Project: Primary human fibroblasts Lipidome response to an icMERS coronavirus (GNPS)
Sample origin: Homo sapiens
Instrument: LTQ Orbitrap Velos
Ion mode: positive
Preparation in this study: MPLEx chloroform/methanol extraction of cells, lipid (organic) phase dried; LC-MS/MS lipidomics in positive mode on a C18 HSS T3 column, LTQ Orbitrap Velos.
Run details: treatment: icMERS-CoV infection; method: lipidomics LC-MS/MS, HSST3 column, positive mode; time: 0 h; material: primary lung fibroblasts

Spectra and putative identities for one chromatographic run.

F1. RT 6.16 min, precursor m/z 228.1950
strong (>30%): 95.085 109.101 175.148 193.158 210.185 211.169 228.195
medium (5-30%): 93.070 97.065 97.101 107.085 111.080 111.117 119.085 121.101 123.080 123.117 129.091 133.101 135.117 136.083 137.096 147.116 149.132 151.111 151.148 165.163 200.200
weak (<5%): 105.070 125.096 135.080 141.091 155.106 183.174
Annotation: The ion is C13H26NO2+. Class: Fatty Acyls.
Peak formulas, by exact mass: 228.195 precursor | 211.169 C13H23O2+ (NH3 lost) | 210.185 C13H24NO+ (H2O lost) | 200.200 C12H26NO+ (CO lost) | 193.158 C13H21O+ (H2O + NH3 lost) | 175.148 C13H19+ (2 H2O + NH3 lost) | 165.163 C12H21+ (CH5NO2 lost) | 151.148 C11H19+ (C2H7NO2 lost) | 151.111 C10H15O+ (C3H11NO lost) | 149.132 C11H17+ (C2H9NO2 lost) | 147.116 C11H15+ (C2H11NO2 lost) | 135.117 C10H15+ (C3H11NO2 lost) | 133.101 C10H13+ (C3H13NO2 lost) | 129.091 C7H13O2+ (C6H13N lost) | 123.117 C9H15+ | 123.080 C8H11O+ | 121.101 C9H13+ | 119.085 C9H11+ | 111.117 C8H15+ | 111.080 C7H11O+ | 109.101 C8H13+ | 107.085 C8H11+ | 97.101 C7H13+ | 97.065 C6H9O+ | 95.085 C7H11+ | 93.070 C7H9+

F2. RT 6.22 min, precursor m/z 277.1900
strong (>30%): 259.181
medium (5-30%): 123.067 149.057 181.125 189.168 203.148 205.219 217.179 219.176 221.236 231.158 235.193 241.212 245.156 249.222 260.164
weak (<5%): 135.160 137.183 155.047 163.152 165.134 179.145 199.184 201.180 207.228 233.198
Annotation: The ion is C16H25N2O2+.
Peak formulas, by exact mass: 260.164 C16H22NO2+ (NH3 lost) | 259.181 C16H23N2O+ (H2O lost)
Structure candidates for C16H21NO2 [M+NH4]+, most likely first: Ramelteon, CCC(=O)NCCC1CCc2ccc3c(c21)CCO3: 0.10 | something else: 0.90

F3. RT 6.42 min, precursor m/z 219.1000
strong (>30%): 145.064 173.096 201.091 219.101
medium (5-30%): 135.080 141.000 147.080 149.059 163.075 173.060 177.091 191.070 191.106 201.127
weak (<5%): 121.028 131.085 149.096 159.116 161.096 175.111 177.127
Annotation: The ion is C13H15O3+.
Peak formulas, by exact mass: 219.101 precursor | 201.091 C13H13O2+ (H2O lost) | 191.106 C12H15O2+ (CO lost) | 191.070 C11H11O3+ (C2H4 lost) | 177.091 C11H13O2+ (C2H2O lost) | 175.111 C12H15O+ (CO2 lost) | 173.096 C12H13O+ (CH2O2 lost) | 173.060 C11H9O2+ (C2H6O lost) | 163.075 C10H11O2+ (C3H4O lost) | 149.096 C10H13O+ (C3H2O2 lost) | 149.059 C9H9O2+ (C4H6O lost) | 147.080 C10H11O+ (C3H4O2 lost) | 145.064 C10H9O+ (C3H6O2 lost) | 135.080 C9H11O+ (C4H4O2 lost) | 121.028 C7H5O2+ (C6H10O lost)

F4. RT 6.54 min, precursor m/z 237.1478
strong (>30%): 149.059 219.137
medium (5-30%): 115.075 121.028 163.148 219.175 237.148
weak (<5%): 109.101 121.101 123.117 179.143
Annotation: The ion is C14H21O3+.
Peak formulas, by exact mass: 237.148 precursor | 219.137 C14H19O2+ (H2O lost) | 163.148 C12H19+ (C2H2O3 lost) | 149.059 C9H9O2+ (C5H12O lost) | 121.101 C9H13+ | 121.028 C7H5O2+ | 115.075 C6H11O2+ | 109.101 C8H13+

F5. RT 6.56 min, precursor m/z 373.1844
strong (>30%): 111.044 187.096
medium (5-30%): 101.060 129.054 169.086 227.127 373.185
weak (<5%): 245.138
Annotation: The ion is C18H29O8+.
Peak formulas, by exact mass: 373.185 precursor | 245.138 C12H21O5+ | 227.127 C12H19O4+ | 187.096 C9H15O4+ | 169.086 C9H13O3+ | 129.054 C6H9O3+ | 111.044 C6H7O2+ | 101.060 C5H9O2+

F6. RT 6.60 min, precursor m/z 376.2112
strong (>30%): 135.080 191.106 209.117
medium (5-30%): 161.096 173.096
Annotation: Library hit: Bisphenol A (2,3-dihydroxypropyl) glycidyl ether; C21H26O5; [M+NH4]+; CC(C)(c1ccc(OCC(O)CO)cc1)c1ccc(OCC2CO2)cc1.
Peak formulas, by exact mass: 209.117 C12H17O3+ (piece *C(C)(C)c1ccc(OCC(O)CO)cc1) | 191.106 C12H15O2+ (piece *C(C)(C)c1ccc(OCC2CO2)cc1) | 173.096 C12H13O+ | 161.096 C11H13O+ | 135.080 C9H11O+

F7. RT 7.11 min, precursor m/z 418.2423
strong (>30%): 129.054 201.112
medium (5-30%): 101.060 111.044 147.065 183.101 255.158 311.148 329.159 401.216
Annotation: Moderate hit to (AA-BD)2 cylic, O=C1CCCCC(=O)OCCCCOC(=O)CCCCC(=O)OCCCCO1; C20H32O8 as [M+NH4]+. The formula is firmer than the structure.
Peak formulas, by exact mass: 401.216 C20H33O8+ (NH3 lost) | 255.158 C14H23O4+ | 201.112 C10H17O4+ | 183.101 C10H15O3+ | 147.065 C6H11O4+ | 129.054 C6H9O3+ | 111.044 C6H7O2+ | 101.060 C5H9O2+

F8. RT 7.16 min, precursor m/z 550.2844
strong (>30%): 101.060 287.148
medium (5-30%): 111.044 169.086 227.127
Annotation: Ion C25H44NO12+, likely [M+NH4]+ of C25H40O12; structure open. Class: Carboxylic acids and derivatives.
Peak formulas, by exact mass: 287.148 C14H23O6+ | 227.127 C12H19O4+ | 169.086 C9H13O3+ | 111.044 C6H7O2+ | 101.060 C5H9O2+
